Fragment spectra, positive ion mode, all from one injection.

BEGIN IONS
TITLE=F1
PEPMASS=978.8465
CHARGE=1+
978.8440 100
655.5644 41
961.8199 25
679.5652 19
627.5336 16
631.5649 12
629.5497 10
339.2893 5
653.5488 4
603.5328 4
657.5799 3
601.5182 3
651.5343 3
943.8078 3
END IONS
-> triacylglycerol; TG 60:7; C63H108O6; [M+NH4]+. It comes off at 641 s.
Annotated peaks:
- 339.2893 = C21H39O3+
- 601.5182 = C39H69O4+
- 603.5328 = C39H71O4+
- 627.5336 = C41H71O4+
- 629.5497 = C41H73O4+
- 631.5649 = C41H75O4+
- 651.5343 = C43H71O4+
- 653.5488 = C43H73O4+
- 655.5644 = C43H75O4+
- 657.5799 = C43H77O4+
- 679.5652 = C45H75O4+
- 943.8078 = C63H107O5+ (loss of H2O + NH3)
- 961.8199 = C63H109O6+ (loss of NH3)
- 978.8440 = C63H112NO6+ precursor

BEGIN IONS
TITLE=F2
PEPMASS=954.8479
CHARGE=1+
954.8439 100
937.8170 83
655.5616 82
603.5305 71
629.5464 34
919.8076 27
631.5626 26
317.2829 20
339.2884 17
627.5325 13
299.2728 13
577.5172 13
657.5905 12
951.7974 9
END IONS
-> Lipid: TG 58:5 (C61H108O6, [M+NH4]+). It comes off at 643 s.
Annotated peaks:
- 299.2728 = C22H35+
- 317.2829 = C22H37O+
- 339.2884 = C21H39O3+
- 577.5172 = C37H69O4+
- 627.5325 = C41H71O4+
- 629.5464 = C41H73O4+
- 631.5626 = C41H75O4+
- 655.5616 = C43H75O4+
- 919.8076 = C61H107O5+ (loss of H2O + NH3)
- 937.8170 = C61H109O6+ (loss of NH3)
- 954.8439 = C61H112NO6+ precursor

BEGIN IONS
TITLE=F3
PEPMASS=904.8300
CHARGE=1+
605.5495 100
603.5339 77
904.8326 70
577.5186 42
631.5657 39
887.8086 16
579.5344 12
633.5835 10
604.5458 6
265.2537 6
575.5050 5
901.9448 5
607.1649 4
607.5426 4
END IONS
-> triacylglycerol; TG 54:2; C57H106O6; [M+NH4]+. Sum composition; the individual chains are not resolved. It comes off at 650 s.
Annotated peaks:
- 265.2537 = C18H33O+
- 575.5050 = C37H67O4+
- 577.5186 = C37H69O4+
- 579.5344 = C37H71O4+
- 603.5339 = C39H71O4+
- 605.5495 = C39H73O4+
- 631.5657 = C41H75O4+
- 633.5835 = C41H77O4+
- 887.8086 = C57H107O6+ (loss of NH3)
- 904.8326 = C57H110NO6+ precursor

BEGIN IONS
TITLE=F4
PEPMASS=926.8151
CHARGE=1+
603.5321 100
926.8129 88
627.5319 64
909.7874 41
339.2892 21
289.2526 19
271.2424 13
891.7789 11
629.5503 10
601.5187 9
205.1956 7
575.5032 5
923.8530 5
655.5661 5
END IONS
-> Lipid: TG 56:5 (C59H104O6, [M+NH4]+). It comes off at 632 s.
Annotated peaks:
- 205.1956 = C15H25+
- 271.2424 = C20H31+
- 289.2526 = C20H33O+
- 339.2892 = C21H39O3+
- 575.5032 = C37H67O4+
- 601.5187 = C39H69O4+
- 603.5321 = C39H71O4+
- 627.5319 = C41H71O4+
- 629.5503 = C41H73O4+
- 655.5661 = C43H75O4+
- 891.7789 = C59H103O5+ (loss of H2O + NH3)
- 909.7874 = C59H105O6+ (loss of NH3)
- 926.8129 = C59H108NO6+ precursor

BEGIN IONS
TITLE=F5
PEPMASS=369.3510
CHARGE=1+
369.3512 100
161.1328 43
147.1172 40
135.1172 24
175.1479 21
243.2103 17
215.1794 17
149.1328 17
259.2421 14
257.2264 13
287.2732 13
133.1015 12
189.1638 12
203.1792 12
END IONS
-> The ion is C27H45+. Likely class: Steroids and steroid derivatives. (p = 1.00). It comes off at 654 s.
Annotated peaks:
- 133.1015 = C10H13+
- 135.1172 = C10H15+
- 147.1172 = C11H15+
- 149.1328 = C11H17+
- 161.1328 = C12H17+
- 175.1479 = C13H19+
- 189.1638 = C14H21+
- 203.1792 = C15H23+
- 215.1794 = C16H23+
- 243.2103 = C18H27+
- 257.2264 = C19H29+
- 259.2421 = C19H31+
- 287.2732 = C21H35+ (loss of C6H10)
- 369.3512 = C27H45+ precursor

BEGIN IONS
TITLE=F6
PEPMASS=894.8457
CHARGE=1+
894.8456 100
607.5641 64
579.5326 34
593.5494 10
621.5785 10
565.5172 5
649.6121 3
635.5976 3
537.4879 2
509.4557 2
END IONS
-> triacylglycerol; TG 53:0; C56H108O6; [M+NH4]+. It comes off at 668 s.
Annotated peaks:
- 565.5172 = C36H69O4+
- 579.5326 = C37H71O4+
- 593.5494 = C38H73O4+
- 607.5641 = C39H75O4+
- 621.5785 = C40H77O4+
- 635.5976 = C41H79O4+
- 649.6121 = C42H81O4+
- 894.8456 = C56H112NO6+ precursor

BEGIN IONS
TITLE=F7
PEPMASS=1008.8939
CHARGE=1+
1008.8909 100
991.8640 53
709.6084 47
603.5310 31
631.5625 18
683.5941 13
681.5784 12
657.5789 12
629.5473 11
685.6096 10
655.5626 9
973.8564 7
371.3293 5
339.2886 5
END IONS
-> triacylglycerol; TG 62:6; C65H114O6; [M+NH4]+. Sum composition; the individual chains are not resolved. It comes off at 658 s.
Annotated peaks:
- 339.2886 = C21H39O3+
- 371.3293 = C26H43O+
- 603.5310 = C39H71O4+
- 629.5473 = C41H73O4+
- 631.5625 = C41H75O4+
- 655.5626 = C43H75O4+
- 657.5789 = C43H77O4+
- 681.5784 = C45H77O4+
- 683.5941 = C45H79O4+
- 685.6096 = C45H81O4+
- 709.6084 = C47H81O4+
- 973.8564 = C65H113O5+ (loss of H2O + NH3)
- 991.8640 = C65H115O6+ (loss of NH3)
- 1008.8909 = C65H118NO6+ precursor

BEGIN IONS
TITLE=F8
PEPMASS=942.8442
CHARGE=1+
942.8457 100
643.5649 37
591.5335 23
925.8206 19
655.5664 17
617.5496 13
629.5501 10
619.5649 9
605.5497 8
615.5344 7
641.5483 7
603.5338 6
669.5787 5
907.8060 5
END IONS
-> Lipid: TG 57:4 (C60H108O6, [M+NH4]+). It comes off at 647 s.
Annotated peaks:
- 591.5335 = C38H71O4+
- 603.5338 = C39H71O4+
- 605.5497 = C39H73O4+
- 615.5344 = C40H71O4+
- 617.5496 = C40H73O4+
- 619.5649 = C40H75O4+
- 629.5501 = C41H73O4+
- 641.5483 = C42H73O4+
- 643.5649 = C42H75O4+
- 655.5664 = C43H75O4+
- 669.5787 = C44H77O4+
- 907.8060 = C60H107O5+ (loss of H2O + NH3)
- 925.8206 = C60H109O6+ (loss of NH3)
- 942.8457 = C60H112NO6+ precursor

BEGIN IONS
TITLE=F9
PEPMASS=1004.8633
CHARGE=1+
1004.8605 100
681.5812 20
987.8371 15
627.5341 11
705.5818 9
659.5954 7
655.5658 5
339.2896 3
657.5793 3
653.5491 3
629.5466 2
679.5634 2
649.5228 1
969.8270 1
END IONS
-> Lipid: TG 62:8 (C65H110O6, [M+NH4]+). It comes off at 643 s.
Annotated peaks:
- 339.2896 = C21H39O3+
- 627.5341 = C41H71O4+
- 629.5466 = C41H73O4+
- 649.5228 = C43H69O4+
- 653.5491 = C43H73O4+
- 655.5658 = C43H75O4+
- 657.5793 = C43H77O4+
- 659.5954 = C43H79O4+
- 679.5634 = C45H75O4+
- 681.5812 = C45H77O4+
- 705.5818 = C47H77O4+
- 969.8270 = C65H109O5+ (loss of H2O + NH3)
- 987.8371 = C65H111O6+ (loss of NH3)
- 1004.8605 = C65H114NO6+ precursor

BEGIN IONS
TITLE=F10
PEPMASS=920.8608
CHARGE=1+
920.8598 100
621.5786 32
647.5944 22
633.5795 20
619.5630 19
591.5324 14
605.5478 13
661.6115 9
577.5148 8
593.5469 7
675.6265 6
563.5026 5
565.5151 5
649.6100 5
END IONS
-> Lipid: TG 55:1 (C58H110O6, [M+NH4]+). It comes off at 668 s.
Annotated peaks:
- 563.5026 = C36H67O4+
- 591.5324 = C38H71O4+
- 593.5469 = C38H73O4+
- 605.5478 = C39H73O4+
- 619.5630 = C40H75O4+
- 621.5786 = C40H77O4+
- 633.5795 = C41H77O4+
- 647.5944 = C42H79O4+
- 649.6100 = C42H81O4+
- 661.6115 = C43H81O4+
- 675.6265 = C44H83O4+
- 920.8598 = C58H114NO6+ precursor

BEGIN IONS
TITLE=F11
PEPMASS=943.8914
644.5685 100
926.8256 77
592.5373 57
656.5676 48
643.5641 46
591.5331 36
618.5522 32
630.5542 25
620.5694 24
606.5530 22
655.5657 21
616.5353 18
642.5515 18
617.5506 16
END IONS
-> Not annotated. It comes off at 647 s.

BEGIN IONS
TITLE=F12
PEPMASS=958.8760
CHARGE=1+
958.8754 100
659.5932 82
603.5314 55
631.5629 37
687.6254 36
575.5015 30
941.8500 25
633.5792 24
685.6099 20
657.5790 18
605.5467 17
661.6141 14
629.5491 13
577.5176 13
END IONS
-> Level 3: TG 58:3 | C61H112O6 | [M+NH4]+. It comes off at 665 s.
Annotated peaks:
- 575.5015 = C37H67O4+
- 577.5176 = C37H69O4+
- 603.5314 = C39H71O4+
- 605.5467 = C39H73O4+
- 629.5491 = C41H73O4+
- 631.5629 = C41H75O4+
- 633.5792 = C41H77O4+
- 657.5790 = C43H77O4+
- 659.5932 = C43H79O4+
- 661.6141 = C43H81O4+
- 685.6099 = C45H81O4+
- 687.6254 = C45H83O4+
- 941.8500 = C61H113O6+ (loss of NH3)
- 958.8754 = C61H116NO6+ precursor

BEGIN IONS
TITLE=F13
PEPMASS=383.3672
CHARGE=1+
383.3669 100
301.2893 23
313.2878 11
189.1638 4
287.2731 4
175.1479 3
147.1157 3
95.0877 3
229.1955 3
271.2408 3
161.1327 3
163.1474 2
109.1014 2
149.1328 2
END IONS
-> The ion is C28H47+. (p = 0.95). It comes off at 662 s.
Annotated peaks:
- 109.1014 = C8H13+
- 149.1328 = C11H17+
- 161.1327 = C12H17+
- 163.1474 = C12H19+
- 175.1479 = C13H19+
- 189.1638 = C14H21+
- 229.1955 = C17H25+
- 271.2408 = C20H31+
- 287.2731 = C21H35+ (loss of C7H12)
- 301.2893 = C22H37+ (loss of C6H10)
- 313.2878 = C23H37+ (loss of C5H10)
- 383.3669 = C28H47+ precursor

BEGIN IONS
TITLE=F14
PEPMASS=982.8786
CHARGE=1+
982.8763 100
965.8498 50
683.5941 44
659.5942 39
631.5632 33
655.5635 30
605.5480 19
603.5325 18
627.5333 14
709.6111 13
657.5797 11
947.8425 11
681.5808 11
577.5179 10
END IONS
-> [M+NH4]+ of TG 60:5, C63H112O6 (rule-based lipid annotation). It comes off at 658 s.
Annotated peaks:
- 577.5179 = C37H69O4+
- 603.5325 = C39H71O4+
- 605.5480 = C39H73O4+
- 627.5333 = C41H71O4+
- 631.5632 = C41H75O4+
- 655.5635 = C43H75O4+
- 657.5797 = C43H77O4+
- 659.5942 = C43H79O4+
- 681.5808 = C45H77O4+
- 683.5941 = C45H79O4+
- 709.6111 = C47H81O4+
- 947.8425 = C63H111O5+ (loss of H2O + NH3)
- 965.8498 = C63H113O6+ (loss of NH3)
- 982.8763 = C63H116NO6+ precursor

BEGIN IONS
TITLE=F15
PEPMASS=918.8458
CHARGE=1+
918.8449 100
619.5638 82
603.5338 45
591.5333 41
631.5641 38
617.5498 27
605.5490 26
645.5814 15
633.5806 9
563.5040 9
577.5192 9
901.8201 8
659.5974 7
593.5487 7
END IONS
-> Lipid: TG 55:2 (C58H108O6, [M+NH4]+). It comes off at 655 s.
Annotated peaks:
- 563.5040 = C36H67O4+
- 577.5192 = C37H69O4+
- 591.5333 = C38H71O4+
- 593.5487 = C38H73O4+
- 603.5338 = C39H71O4+
- 605.5490 = C39H73O4+
- 617.5498 = C40H73O4+
- 619.5638 = C40H75O4+
- 631.5641 = C41H75O4+
- 633.5806 = C41H77O4+
- 645.5814 = C42H77O4+
- 659.5974 = C43H79O4+
- 901.8201 = C58H109O6+ (loss of NH3)
- 918.8449 = C58H112NO6+ precursor

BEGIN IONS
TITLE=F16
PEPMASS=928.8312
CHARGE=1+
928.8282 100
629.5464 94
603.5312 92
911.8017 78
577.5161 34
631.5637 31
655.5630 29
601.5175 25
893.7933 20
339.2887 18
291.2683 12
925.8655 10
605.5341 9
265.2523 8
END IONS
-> Level 3: TG 56:4 | C59H106O6 | [M+NH4]+. Sum composition; the individual chains are not resolved. It comes off at 640 s.
Annotated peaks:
- 265.2523 = C18H33O+
- 291.2683 = C20H35O+
- 339.2887 = C21H39O3+
- 577.5161 = C37H69O4+
- 601.5175 = C39H69O4+
- 603.5312 = C39H71O4+
- 629.5464 = C41H73O4+
- 631.5637 = C41H75O4+
- 655.5630 = C43H75O4+
- 893.7933 = C59H105O5+ (loss of H2O + NH3)
- 911.8017 = C59H107O6+ (loss of NH3)
- 928.8282 = C59H110NO6+ precursor

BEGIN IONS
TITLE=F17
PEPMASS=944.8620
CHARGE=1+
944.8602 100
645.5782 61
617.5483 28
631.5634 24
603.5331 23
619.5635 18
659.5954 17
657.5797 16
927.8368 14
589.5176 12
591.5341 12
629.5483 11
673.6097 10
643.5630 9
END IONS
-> Lipid: TG 57:3 (C60H110O6, [M+NH4]+). It comes off at 657 s.
Annotated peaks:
- 589.5176 = C38H69O4+
- 591.5341 = C38H71O4+
- 603.5331 = C39H71O4+
- 617.5483 = C40H73O4+
- 619.5635 = C40H75O4+
- 629.5483 = C41H73O4+
- 631.5634 = C41H75O4+
- 643.5630 = C42H75O4+
- 645.5782 = C42H77O4+
- 657.5797 = C43H77O4+
- 659.5954 = C43H79O4+
- 673.6097 = C44H81O4+
- 927.8368 = C60H111O6+ (loss of NH3)
- 944.8602 = C60H114NO6+ precursor

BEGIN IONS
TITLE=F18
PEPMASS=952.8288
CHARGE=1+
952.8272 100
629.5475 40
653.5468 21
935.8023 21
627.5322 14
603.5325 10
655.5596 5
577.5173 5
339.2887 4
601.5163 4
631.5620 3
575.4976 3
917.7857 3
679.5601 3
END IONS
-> Lipid: TG 58:6 (C61H106O6, [M+NH4]+). It comes off at 635 s.
Annotated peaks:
- 339.2887 = C21H39O3+
- 577.5173 = C37H69O4+
- 601.5163 = C39H69O4+
- 603.5325 = C39H71O4+
- 627.5322 = C41H71O4+
- 629.5475 = C41H73O4+
- 631.5620 = C41H75O4+
- 653.5468 = C43H73O4+
- 935.8023 = C61H107O6+ (loss of NH3)
- 952.8272 = C61H110NO6+ precursor

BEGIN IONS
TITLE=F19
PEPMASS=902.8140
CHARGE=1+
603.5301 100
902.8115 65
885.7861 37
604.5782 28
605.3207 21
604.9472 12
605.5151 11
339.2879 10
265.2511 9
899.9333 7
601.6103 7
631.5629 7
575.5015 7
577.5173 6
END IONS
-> Lipid: TG 54:3 (C57H104O6, [M+NH4]+). It comes off at 634 s.
Annotated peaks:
- 265.2511 = C18H33O+
- 339.2879 = C21H39O3+
- 575.5015 = C37H67O4+
- 577.5173 = C37H69O4+
- 605.5151 = C38H69O5+
- 631.5629 = C41H75O4+
- 885.7861 = C57H105O6+ (loss of NH3)
- 902.8115 = C57H108NO6+ precursor

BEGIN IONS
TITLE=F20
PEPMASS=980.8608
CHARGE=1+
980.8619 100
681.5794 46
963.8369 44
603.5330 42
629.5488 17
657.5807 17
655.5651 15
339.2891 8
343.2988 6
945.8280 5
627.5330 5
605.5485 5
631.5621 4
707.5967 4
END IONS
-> triacylglycerol; TG 60:6; C63H110O6; [M+NH4]+. It comes off at 648 s.
Annotated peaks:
- 339.2891 = C21H39O3+
- 343.2988 = C24H39O+
- 603.5330 = C39H71O4+
- 605.5485 = C39H73O4+
- 627.5330 = C41H71O4+
- 629.5488 = C41H73O4+
- 631.5621 = C41H75O4+
- 655.5651 = C43H75O4+
- 657.5807 = C43H77O4+
- 681.5794 = C45H77O4+
- 707.5967 = C47H79O4+
- 945.8280 = C63H109O5+ (loss of H2O + NH3)
- 963.8369 = C63H111O6+ (loss of NH3)
- 980.8619 = C63H114NO6+ precursor

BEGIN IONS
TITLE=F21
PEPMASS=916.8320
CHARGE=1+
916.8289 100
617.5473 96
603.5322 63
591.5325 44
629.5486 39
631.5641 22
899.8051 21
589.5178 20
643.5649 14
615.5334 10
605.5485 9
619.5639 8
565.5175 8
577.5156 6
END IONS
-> Level 3: TG 55:3 | C58H106O6 | [M+NH4]+. It comes off at 644 s.
Annotated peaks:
- 565.5175 = C36H69O4+
- 577.5156 = C37H69O4+
- 589.5178 = C38H69O4+
- 591.5325 = C38H71O4+
- 603.5322 = C39H71O4+
- 605.5485 = C39H73O4+
- 615.5334 = C40H71O4+
- 617.5473 = C40H73O4+
- 619.5639 = C40H75O4+
- 629.5486 = C41H73O4+
- 631.5641 = C41H75O4+
- 643.5649 = C42H75O4+
- 899.8051 = C58H107O6+ (loss of NH3)
- 916.8289 = C58H110NO6+ precursor

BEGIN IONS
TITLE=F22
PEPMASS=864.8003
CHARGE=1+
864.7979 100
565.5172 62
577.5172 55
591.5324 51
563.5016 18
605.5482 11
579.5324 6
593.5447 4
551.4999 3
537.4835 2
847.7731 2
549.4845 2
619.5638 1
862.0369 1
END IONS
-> triacylglycerol; TG 51:1; C54H102O6; [M+NH4]+. Only the total of carbons and double bonds is known. It comes off at 642 s.
Annotated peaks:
- 551.4999 = C35H67O4+
- 563.5016 = C36H67O4+
- 565.5172 = C36H69O4+
- 577.5172 = C37H69O4+
- 579.5324 = C37H71O4+
- 591.5324 = C38H71O4+
- 605.5482 = C39H73O4+
- 864.7979 = C54H106NO6+ precursor

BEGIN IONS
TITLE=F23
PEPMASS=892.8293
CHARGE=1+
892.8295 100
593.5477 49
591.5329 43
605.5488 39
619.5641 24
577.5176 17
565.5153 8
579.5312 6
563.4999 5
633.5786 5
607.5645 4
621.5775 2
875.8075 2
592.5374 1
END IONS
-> Level 3: TG 53:1 | C56H106O6 | [M+NH4]+. It comes off at 655 s.
Annotated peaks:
- 563.4999 = C36H67O4+
- 565.5153 = C36H69O4+
- 577.5176 = C37H69O4+
- 579.5312 = C37H71O4+
- 591.5329 = C38H71O4+
- 593.5477 = C38H73O4+
- 605.5488 = C39H73O4+
- 607.5645 = C39H75O4+
- 619.5641 = C40H75O4+
- 621.5775 = C40H77O4+
- 633.5786 = C41H77O4+
- 892.8295 = C56H110NO6+ precursor

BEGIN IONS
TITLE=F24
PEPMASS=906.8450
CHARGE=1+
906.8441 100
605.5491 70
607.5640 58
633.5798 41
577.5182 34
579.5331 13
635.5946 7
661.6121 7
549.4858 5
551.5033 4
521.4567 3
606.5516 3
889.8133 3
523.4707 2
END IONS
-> Level 3: TG 54:1 | C57H108O6 | [M+NH4]+. It comes off at 663 s.
Annotated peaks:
- 521.4567 = C33H61O4+
- 549.4858 = C35H65O4+
- 551.5033 = C35H67O4+
- 577.5182 = C37H69O4+
- 579.5331 = C37H71O4+
- 605.5491 = C39H73O4+
- 607.5640 = C39H75O4+
- 633.5798 = C41H77O4+
- 635.5946 = C41H79O4+
- 661.6121 = C43H81O4+
- 906.8441 = C57H112NO6+ precursor

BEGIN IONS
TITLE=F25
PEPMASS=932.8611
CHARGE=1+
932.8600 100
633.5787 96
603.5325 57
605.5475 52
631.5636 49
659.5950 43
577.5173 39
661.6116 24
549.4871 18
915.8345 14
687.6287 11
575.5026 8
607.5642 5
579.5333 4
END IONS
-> Level 3: TG 56:2 | C59H110O6 | [M+NH4]+. It comes off at 663 s.
Annotated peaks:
- 549.4871 = C35H65O4+
- 575.5026 = C37H67O4+
- 577.5173 = C37H69O4+
- 579.5333 = C37H71O4+
- 603.5325 = C39H71O4+
- 605.5475 = C39H73O4+
- 607.5642 = C39H75O4+
- 631.5636 = C41H75O4+
- 633.5787 = C41H77O4+
- 659.5950 = C43H79O4+
- 661.6116 = C43H81O4+
- 687.6287 = C45H83O4+
- 915.8345 = C59H111O6+ (loss of NH3)
- 932.8600 = C59H114NO6+ precursor

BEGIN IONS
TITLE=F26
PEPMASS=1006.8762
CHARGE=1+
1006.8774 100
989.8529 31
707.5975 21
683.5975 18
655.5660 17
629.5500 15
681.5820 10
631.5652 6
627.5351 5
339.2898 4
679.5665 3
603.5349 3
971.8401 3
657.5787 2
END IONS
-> triacylglycerol; TG 62:7; C65H112O6; [M+NH4]+. It comes off at 651 s.
Annotated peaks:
- 339.2898 = C21H39O3+
- 603.5349 = C39H71O4+
- 627.5351 = C41H71O4+
- 629.5500 = C41H73O4+
- 631.5652 = C41H75O4+
- 655.5660 = C43H75O4+
- 657.5787 = C43H77O4+
- 679.5665 = C45H75O4+
- 681.5820 = C45H77O4+
- 683.5975 = C45H79O4+
- 707.5975 = C47H79O4+
- 971.8401 = C65H111O5+ (loss of H2O + NH3)
- 989.8529 = C65H113O6+ (loss of NH3)
- 1006.8774 = C65H116NO6+ precursor

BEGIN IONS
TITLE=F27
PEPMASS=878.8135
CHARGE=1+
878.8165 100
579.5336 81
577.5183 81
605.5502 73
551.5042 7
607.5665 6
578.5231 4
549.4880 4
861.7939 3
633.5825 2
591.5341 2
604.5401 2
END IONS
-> [M+NH4]+ of TG 52:1, C55H104O6 (rule-based lipid annotation). It comes off at 649 s.
Annotated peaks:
- 549.4880 = C35H65O4+
- 551.5042 = C35H67O4+
- 577.5183 = C37H69O4+
- 579.5336 = C37H71O4+
- 605.5502 = C39H73O4+
- 607.5665 = C39H75O4+
- 878.8165 = C55H108NO6+ precursor

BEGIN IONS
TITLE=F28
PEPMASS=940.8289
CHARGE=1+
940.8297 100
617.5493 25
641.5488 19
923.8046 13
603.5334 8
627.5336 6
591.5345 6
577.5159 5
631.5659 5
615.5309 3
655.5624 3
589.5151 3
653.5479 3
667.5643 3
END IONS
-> Lipid: TG 57:5 (C60H106O6, [M+NH4]+). It comes off at 640 s.
Annotated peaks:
- 577.5159 = C37H69O4+
- 589.5151 = C38H69O4+
- 591.5345 = C38H71O4+
- 603.5334 = C39H71O4+
- 615.5309 = C40H71O4+
- 617.5493 = C40H73O4+
- 627.5336 = C41H71O4+
- 631.5659 = C41H75O4+
- 641.5488 = C42H73O4+
- 653.5479 = C43H73O4+
- 655.5624 = C43H75O4+
- 667.5643 = C44H75O4+
- 923.8046 = C60H107O6+ (loss of NH3)
- 940.8297 = C60H110NO6+ precursor

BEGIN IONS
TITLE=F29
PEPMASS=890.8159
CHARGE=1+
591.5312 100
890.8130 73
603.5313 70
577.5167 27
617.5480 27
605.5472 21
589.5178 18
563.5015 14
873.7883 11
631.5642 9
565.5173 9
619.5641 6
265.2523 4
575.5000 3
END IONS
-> triacylglycerol; TG 53:2; C56H104O6; [M+NH4]+. It comes off at 642 s.
Annotated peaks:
- 265.2523 = C18H33O+
- 563.5015 = C36H67O4+
- 565.5173 = C36H69O4+
- 577.5167 = C37H69O4+
- 589.5178 = C38H69O4+
- 591.5312 = C38H71O4+
- 603.5313 = C39H71O4+
- 605.5472 = C39H73O4+
- 617.5480 = C40H73O4+
- 619.5641 = C40H75O4+
- 631.5642 = C41H75O4+
- 873.7883 = C56H105O6+ (loss of NH3)
- 890.8130 = C56H108NO6+ precursor

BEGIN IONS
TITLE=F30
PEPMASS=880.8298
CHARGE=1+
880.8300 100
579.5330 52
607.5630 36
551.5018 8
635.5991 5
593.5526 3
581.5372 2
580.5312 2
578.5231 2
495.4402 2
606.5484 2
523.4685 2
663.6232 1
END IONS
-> Lipid: TG 52:0 (C55H106O6, [M+NH4]+). It comes off at 663 s.
Annotated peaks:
- 551.5018 = C35H67O4+
- 579.5330 = C37H71O4+
- 580.5312 = C36H70NO4+
- 593.5526 = C38H73O4+
- 607.5630 = C39H75O4+
- 635.5991 = C41H79O4+
- 880.8300 = C55H110NO6+ precursor

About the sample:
Species: Homo sapiens
Run details: method: positive mode QTOF lipidomics; material: cultured hepatoma cells; treatment: oleic acid 200 uM; genotype: non-targeting shRNA control; medium: delipidated serum DMEM; strain: HuH-7 Lok; time: 24 h
Data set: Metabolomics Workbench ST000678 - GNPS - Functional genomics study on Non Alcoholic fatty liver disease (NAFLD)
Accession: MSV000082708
